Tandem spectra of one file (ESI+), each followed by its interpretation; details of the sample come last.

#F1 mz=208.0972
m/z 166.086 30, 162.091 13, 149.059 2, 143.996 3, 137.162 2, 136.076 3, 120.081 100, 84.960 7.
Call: N-acetylphenylalanine, C11H13NO3, [M+H]+, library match (level 2). SMILES CC(=O)NC(Cc1ccccc1)C(=O)O. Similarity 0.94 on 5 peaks. RT 3946 s.
Peaks:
120.081: C8H10N+ phenylalanine immonium
149.059: C9H9O2+ (C2H5NO lost)
162.091: C10H12NO+ (CH2O2 lost)
166.086: C9H12NO2+ (C2H2O lost)

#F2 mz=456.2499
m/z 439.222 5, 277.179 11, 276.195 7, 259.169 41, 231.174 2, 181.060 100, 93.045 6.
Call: Composition C25H34N3O5+; not identified further. RT 3956 s.
Peaks:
93.045: C5H5N2+
181.060: C8H9N2O3+
259.169: C17H23O2+
276.195: C17H26NO2+
277.179: C17H25O3+
439.222: C25H31N2O5+ (NH3 lost)

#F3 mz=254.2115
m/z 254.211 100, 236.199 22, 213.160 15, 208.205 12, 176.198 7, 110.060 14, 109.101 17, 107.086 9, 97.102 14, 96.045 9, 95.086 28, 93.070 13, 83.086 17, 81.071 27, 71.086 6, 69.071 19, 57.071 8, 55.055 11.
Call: Composition C15H28NO2+; not identified further. RT 3947 s.
Peaks:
55.055: C4H7+
57.071: C4H9+
69.071: C5H9+
71.086: C5H11+
81.071: C6H9+
83.086: C6H11+
93.070: C7H9+
95.086: C7H11+
96.045: C5H6NO+
97.102: C7H13+
107.086: C8H11+
109.101: C8H13+
110.060: C6H8NO+
208.205: C14H26N+ (CH2O2 lost)
236.199: C15H26NO+ (H2O lost)
254.211: C15H28NO2+ precursor

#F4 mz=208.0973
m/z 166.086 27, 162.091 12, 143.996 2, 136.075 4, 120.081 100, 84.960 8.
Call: Neutral formula C11H13NO3 ([M+H]+); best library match N-acetylphenylalanine, SMILES CC(=O)NC(Cc1ccccc1)C(=O)O. Isomers are not excluded. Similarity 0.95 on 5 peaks. RT 3950 s.
Peaks:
120.081: C8H10N+ phenylalanine immonium
162.091: C10H12NO+ (CH2O2 lost)
166.086: C9H12NO2+ (C2H2O lost)

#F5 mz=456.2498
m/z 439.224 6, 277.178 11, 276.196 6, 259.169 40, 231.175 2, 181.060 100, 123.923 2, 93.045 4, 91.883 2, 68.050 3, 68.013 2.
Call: Composition C25H34N3O5+; not identified further. RT 3939 s.
Peaks:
93.045: C5H5N2+
181.060: C8H9N2O3+
259.169: C17H23O2+
276.196: C17H26NO2+
439.224: C25H31N2O5+ (NH3 lost)

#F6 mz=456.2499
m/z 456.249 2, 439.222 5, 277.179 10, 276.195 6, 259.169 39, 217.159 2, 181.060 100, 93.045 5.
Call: Composition C25H34N3O5+; not identified further. RT 3952 s.
Peaks:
93.045: C5H5N2+
181.060: C8H9N2O3+
259.169: C17H23O2+
276.195: C17H26NO2+
277.179: C17H25O3+
439.222: C25H31N2O5+ (NH3 lost)
456.249: C25H34N3O5+ precursor

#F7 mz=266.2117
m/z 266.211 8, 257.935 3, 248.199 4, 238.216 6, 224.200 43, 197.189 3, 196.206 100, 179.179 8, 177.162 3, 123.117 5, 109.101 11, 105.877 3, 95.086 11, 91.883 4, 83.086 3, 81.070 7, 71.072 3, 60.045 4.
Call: Composition C16H28NO2+; not identified further. RT 3951 s.
Peaks:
81.070: C6H9+
95.086: C7H11+
109.101: C8H13+
123.117: C9H15+
179.179: C13H23+ (C3H5NO2 lost)
196.206: C13H26N+ (C3H2O2 lost)
224.200: C14H26NO+ (C2H2O lost)
238.216: C15H28NO+ (CO lost)
266.211: C16H28NO2+ precursor

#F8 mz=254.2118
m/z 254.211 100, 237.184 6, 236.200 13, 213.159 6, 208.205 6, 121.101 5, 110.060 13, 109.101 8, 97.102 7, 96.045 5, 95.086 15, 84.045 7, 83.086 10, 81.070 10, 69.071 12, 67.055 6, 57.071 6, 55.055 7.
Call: Composition C15H28NO2+; not identified further. RT 3942 s.
Peaks:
55.055: C4H7+
57.071: C4H9+
67.055: C5H7+
69.071: C5H9+
81.070: C6H9+
83.086: C6H11+
84.045: C4H6NO+
95.086: C7H11+
96.045: C5H6NO+
97.102: C7H13+
109.101: C8H13+
110.060: C6H8NO+
121.101: C9H13+
208.205: C14H26N+ (CH2O2 lost)
236.200: C15H26NO+ (H2O lost)
237.184: C15H25O2+ (NH3 lost)
254.211: C15H28NO2+ precursor

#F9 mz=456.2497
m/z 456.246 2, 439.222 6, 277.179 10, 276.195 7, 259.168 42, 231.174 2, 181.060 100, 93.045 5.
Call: Composition C25H34N3O5+; not identified further. RT 3959 s.
Peaks:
93.045: C5H5N2+
181.060: C8H9N2O3+
259.168: C17H23O2+
276.195: C17H26NO2+
277.179: C17H25O3+
439.222: C25H31N2O5+ (NH3 lost)
456.246: C25H34N3O5+ precursor

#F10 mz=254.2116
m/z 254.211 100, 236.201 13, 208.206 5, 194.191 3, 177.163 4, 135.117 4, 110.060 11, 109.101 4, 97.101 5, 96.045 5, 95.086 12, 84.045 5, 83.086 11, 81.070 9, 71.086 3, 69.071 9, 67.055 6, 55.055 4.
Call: Composition C15H28NO2+; not identified further. RT 3939 s.
Peaks:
55.055: C4H7+
67.055: C5H7+
69.071: C5H9+
71.086: C5H11+
81.070: C6H9+
83.086: C6H11+
84.045: C4H6NO+
95.086: C7H11+
96.045: C5H6NO+
97.101: C7H13+
109.101: C8H13+
110.060: C6H8NO+
135.117: C10H15+
177.163: C13H21+ (C2H7NO2 lost)
194.191: C13H24N+ (C2H4O2 lost)
208.206: C14H26N+ (CH2O2 lost)
236.201: C15H26NO+ (H2O lost)
254.211: C15H28NO2+ precursor

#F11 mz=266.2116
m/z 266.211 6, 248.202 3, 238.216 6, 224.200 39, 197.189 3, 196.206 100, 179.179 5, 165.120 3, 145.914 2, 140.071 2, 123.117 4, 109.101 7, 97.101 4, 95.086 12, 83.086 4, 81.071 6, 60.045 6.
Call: Composition C16H28NO2+; not identified further. RT 3955 s.
Peaks:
60.045: C2H6NO+
81.071: C6H9+
83.086: C6H11+
95.086: C7H11+
109.101: C8H13+
179.179: C13H23+ (C3H5NO2 lost)
196.206: C13H26N+ (C3H2O2 lost)
224.200: C14H26NO+ (C2H2O lost)
238.216: C15H28NO+ (CO lost)
266.211: C16H28NO2+ precursor

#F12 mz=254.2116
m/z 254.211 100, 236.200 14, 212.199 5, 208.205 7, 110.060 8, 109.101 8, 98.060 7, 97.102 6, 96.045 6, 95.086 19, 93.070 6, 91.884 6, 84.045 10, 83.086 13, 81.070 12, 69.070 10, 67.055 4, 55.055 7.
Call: Composition C15H28NO2+; not identified further. RT 3944 s.
Peaks:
55.055: C4H7+
67.055: C5H7+
69.070: C5H9+
81.070: C6H9+
83.086: C6H11+
84.045: C4H6NO+
93.070: C7H9+
95.086: C7H11+
96.045: C5H6NO+
97.102: C7H13+
98.060: C5H8NO+
109.101: C8H13+
110.060: C6H8NO+
208.205: C14H26N+ (CH2O2 lost)
212.199: C13H26NO+ (C2H2O lost)
236.200: C15H26NO+ (H2O lost)
254.211: C15H28NO2+ precursor

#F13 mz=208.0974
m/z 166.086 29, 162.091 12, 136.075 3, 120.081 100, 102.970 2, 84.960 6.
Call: C11H13NO3, seen as [M+H]+. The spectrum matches N-acetylphenylalanine, CC(=O)NC(Cc1ccccc1)C(=O)O (MSI level 2). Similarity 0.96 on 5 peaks. RT 3955 s.
Peaks:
120.081: C8H10N+ phenylalanine immonium
162.091: C10H12NO+ (CH2O2 lost)
166.086: C9H12NO2+ (C2H2O lost)

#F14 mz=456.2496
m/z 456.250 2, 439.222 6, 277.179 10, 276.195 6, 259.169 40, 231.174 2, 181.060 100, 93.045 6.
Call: Composition C25H34N3O5+; not identified further. RT 3955 s.
Peaks:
93.045: C5H5N2+
181.060: C8H9N2O3+
259.169: C17H23O2+
276.195: C17H26NO2+
277.179: C17H25O3+
439.222: C25H31N2O5+ (NH3 lost)
456.250: C25H34N3O5+ precursor

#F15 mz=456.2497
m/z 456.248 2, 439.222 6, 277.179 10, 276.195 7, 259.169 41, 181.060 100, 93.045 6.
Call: Composition C25H34N3O5+; not identified further. RT 3953 s.
Peaks:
93.045: C5H5N2+
181.060: C8H9N2O3+
259.169: C17H23O2+
276.195: C17H26NO2+
277.179: C17H25O3+
439.222: C25H31N2O5+ (NH3 lost)
456.248: C25H34N3O5+ precursor

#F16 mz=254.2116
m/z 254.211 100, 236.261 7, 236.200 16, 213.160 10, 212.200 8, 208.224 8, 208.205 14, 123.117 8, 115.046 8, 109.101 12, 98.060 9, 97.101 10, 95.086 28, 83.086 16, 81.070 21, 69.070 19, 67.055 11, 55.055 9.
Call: Composition C15H28NO2+; not identified further. RT 3948 s.
Peaks:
55.055: C4H7+
67.055: C5H7+
69.070: C5H9+
81.070: C6H9+
83.086: C6H11+
95.086: C7H11+
97.101: C7H13+
98.060: C5H8NO+
109.101: C8H13+
123.117: C9H15+
208.205: C14H26N+ (CH2O2 lost)
212.200: C13H26NO+ (C2H2O lost)
236.200: C15H26NO+ (H2O lost)
254.211: C15H28NO2+ precursor

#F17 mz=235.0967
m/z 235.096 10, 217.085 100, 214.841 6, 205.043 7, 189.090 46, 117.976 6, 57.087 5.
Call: Composition C13H15O4+; not identified further. RT 3953 s.
Peaks:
189.090: C12H13O2+ (CH2O2 lost)
217.085: C13H13O3+ (H2O lost)
235.096: C13H15O4+ precursor

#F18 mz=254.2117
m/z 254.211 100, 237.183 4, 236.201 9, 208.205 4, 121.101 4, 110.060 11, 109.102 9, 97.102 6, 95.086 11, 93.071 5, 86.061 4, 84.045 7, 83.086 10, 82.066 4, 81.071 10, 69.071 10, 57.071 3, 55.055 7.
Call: Composition C15H28NO2+; not identified further. RT 3938 s.
Peaks:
55.055: C4H7+
57.071: C4H9+
69.071: C5H9+
81.071: C6H9+
82.066: C5H8N+
83.086: C6H11+
84.045: C4H6NO+
86.061: C4H8NO+
93.071: C7H9+
95.086: C7H11+
97.102: C7H13+
109.102: C8H13+
110.060: C6H8NO+
121.101: C9H13+
208.205: C14H26N+ (CH2O2 lost)
236.201: C15H26NO+ (H2O lost)
237.183: C15H25O2+ (NH3 lost)
254.211: C15H28NO2+ precursor

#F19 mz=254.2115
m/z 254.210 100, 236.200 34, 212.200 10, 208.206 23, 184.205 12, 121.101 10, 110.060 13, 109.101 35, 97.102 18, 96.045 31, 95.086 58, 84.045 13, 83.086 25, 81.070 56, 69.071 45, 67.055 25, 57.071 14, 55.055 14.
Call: Composition C15H28NO2+; not identified further. RT 3958 s.
Peaks:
55.055: C4H7+
57.071: C4H9+
67.055: C5H7+
69.071: C5H9+
81.070: C6H9+
83.086: C6H11+
84.045: C4H6NO+
95.086: C7H11+
96.045: C5H6NO+
97.102: C7H13+
109.101: C8H13+
110.060: C6H8NO+
121.101: C9H13+
184.205: C12H26N+ (C3H2O2 lost)
208.206: C14H26N+ (CH2O2 lost)
212.200: C13H26NO+ (C2H2O lost)
236.200: C15H26NO+ (H2O lost)
254.210: C15H28NO2+ precursor

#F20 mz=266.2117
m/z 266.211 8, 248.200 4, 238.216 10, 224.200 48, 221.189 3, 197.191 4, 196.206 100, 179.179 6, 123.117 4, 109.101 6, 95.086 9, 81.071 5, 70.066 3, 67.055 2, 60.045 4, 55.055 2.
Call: Composition C16H28NO2+; not identified further. RT 3947 s.
Peaks:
60.045: C2H6NO+
81.071: C6H9+
95.086: C7H11+
109.101: C8H13+
123.117: C9H15+
179.179: C13H23+ (C3H5NO2 lost)
196.206: C13H26N+ (C3H2O2 lost)
224.200: C14H26NO+ (C2H2O lost)
238.216: C15H28NO+ (CO lost)
248.200: C16H26NO+ (H2O lost)
266.211: C16H28NO2+ precursor

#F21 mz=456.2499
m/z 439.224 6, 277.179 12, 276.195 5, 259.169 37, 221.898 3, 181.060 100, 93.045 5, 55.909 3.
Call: Composition C25H34N3O5+; not identified further. RT 3938 s.
Peaks:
93.045: C5H5N2+
181.060: C8H9N2O3+
259.169: C17H23O2+
276.195: C17H26NO2+
277.179: C17H25O3+
439.224: C25H31N2O5+ (NH3 lost)

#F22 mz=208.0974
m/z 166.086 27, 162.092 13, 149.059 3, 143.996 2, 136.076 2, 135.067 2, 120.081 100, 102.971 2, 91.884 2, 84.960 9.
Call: N-acetylphenylalanine, C11H13NO3, [M+H]+, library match (level 2). SMILES CC(=O)NC(Cc1ccccc1)C(=O)O. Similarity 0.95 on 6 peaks. RT 3949 s.
Peaks:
120.081: C8H10N+ phenylalanine immonium
149.059: C9H9O2+ (C2H5NO lost)
162.092: C10H12NO+ (CH2O2 lost)
166.086: C9H12NO2+ (C2H2O lost)

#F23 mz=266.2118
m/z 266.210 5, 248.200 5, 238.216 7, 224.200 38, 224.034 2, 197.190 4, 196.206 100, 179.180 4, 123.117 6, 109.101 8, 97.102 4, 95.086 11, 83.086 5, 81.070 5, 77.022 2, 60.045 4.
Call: Composition C16H28NO2+; not identified further. RT 3949 s.
Peaks:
81.070: C6H9+
83.086: C6H11+
95.086: C7H11+
97.102: C7H13+
109.101: C8H13+
123.117: C9H15+
196.206: C13H26N+ (C3H2O2 lost)
224.200: C14H26NO+ (C2H2O lost)
238.216: C15H28NO+ (CO lost)
248.200: C16H26NO+ (H2O lost)
266.210: C16H28NO2+ precursor

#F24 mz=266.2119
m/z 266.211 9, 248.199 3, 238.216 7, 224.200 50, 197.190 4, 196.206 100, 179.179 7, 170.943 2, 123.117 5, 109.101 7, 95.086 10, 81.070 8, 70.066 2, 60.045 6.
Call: Composition C16H28NO2+; not identified further. RT 3942 s.
Peaks:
60.045: C2H6NO+
81.070: C6H9+
95.086: C7H11+
109.101: C8H13+
123.117: C9H15+
179.179: C13H23+ (C3H5NO2 lost)
196.206: C13H26N+ (C3H2O2 lost)
197.190: C13H25O+ (C3H3NO lost)
224.200: C14H26NO+ (C2H2O lost)
238.216: C15H28NO+ (CO lost)
266.211: C16H28NO2+ precursor

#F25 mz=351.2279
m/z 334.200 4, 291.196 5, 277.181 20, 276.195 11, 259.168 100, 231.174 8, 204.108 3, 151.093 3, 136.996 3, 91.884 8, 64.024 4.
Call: Ion formula probably C19H31N2O4+. RT 3946 s.
Peaks:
231.174: C16H23O+
259.168: C17H23O2+ (C2H8N2O2 lost)
276.195: C17H26NO2+ (C2H5NO2 lost)
277.181: C17H25O3+ (C2H6N2O lost)
291.196: C18H27O3+ (CH4N2O lost)
334.200: C19H28NO4+ (NH3 lost)

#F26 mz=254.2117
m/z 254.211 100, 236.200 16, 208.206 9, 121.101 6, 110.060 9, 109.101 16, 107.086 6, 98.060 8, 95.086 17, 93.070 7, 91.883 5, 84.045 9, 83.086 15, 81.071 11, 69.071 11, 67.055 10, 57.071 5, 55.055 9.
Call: Composition C15H28NO2+; not identified further. RT 3945 s.
Peaks:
55.055: C4H7+
57.071: C4H9+
67.055: C5H7+
69.071: C5H9+
81.071: C6H9+
83.086: C6H11+
84.045: C4H6NO+
93.070: C7H9+
95.086: C7H11+
98.060: C5H8NO+
107.086: C8H11+
109.101: C8H13+
110.060: C6H8NO+
121.101: C9H13+
208.206: C14H26N+ (CH2O2 lost)
236.200: C15H26NO+ (H2O lost)
254.211: C15H28NO2+ precursor

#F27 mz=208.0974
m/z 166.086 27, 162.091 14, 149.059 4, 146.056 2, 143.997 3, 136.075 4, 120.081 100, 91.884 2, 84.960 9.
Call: Level 2: N-acetylphenylalanine | C11H13NO3 | [M+H]+ | CC(=O)NC(Cc1ccccc1)C(=O)O. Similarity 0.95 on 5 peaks. RT 3951 s.
Peaks:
120.081: C8H10N+ phenylalanine immonium
149.059: C9H9O2+ (C2H5NO lost)
162.091: C10H12NO+ (CH2O2 lost)
166.086: C9H12NO2+ (C2H2O lost)

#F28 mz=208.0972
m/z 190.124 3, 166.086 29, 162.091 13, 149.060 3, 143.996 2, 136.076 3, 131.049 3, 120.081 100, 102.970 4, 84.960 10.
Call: N-acetylphenylalanine, C11H13NO3, [M+H]+, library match (level 2). SMILES CC(=O)NC(Cc1ccccc1)C(=O)O. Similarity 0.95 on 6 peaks. RT 3940 s.
Peaks:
120.081: C8H10N+ phenylalanine immonium
131.049: C9H7O+ (C2H7NO2 lost)
149.060: C9H9O2+ (C2H5NO lost)
162.091: C10H12NO+ (CH2O2 lost)
166.086: C9H12NO2+ (C2H2O lost)

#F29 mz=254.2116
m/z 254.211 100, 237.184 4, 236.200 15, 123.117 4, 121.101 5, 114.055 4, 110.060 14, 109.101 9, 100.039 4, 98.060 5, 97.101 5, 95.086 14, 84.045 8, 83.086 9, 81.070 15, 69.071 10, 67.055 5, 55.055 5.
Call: Composition C15H28NO2+; not identified further. RT 3941 s.
Peaks:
55.055: C4H7+
67.055: C5H7+
69.071: C5H9+
81.070: C6H9+
83.086: C6H11+
84.045: C4H6NO+
95.086: C7H11+
97.101: C7H13+
98.060: C5H8NO+
100.039: C4H6NO2+
109.101: C8H13+
110.060: C6H8NO+
114.055: C5H8NO2+
121.101: C9H13+
123.117: C9H15+
236.200: C15H26NO+ (H2O lost)
237.184: C15H25O2+ (NH3 lost)
254.211: C15H28NO2+ precursor

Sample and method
Organism or sample type: Streptomyces coelicolor
MS platform: Diones UltiMate 3000
Preparation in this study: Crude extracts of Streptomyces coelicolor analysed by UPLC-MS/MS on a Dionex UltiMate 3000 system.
Data set: Streptomyces data August 2019
Tags: Streptomyces
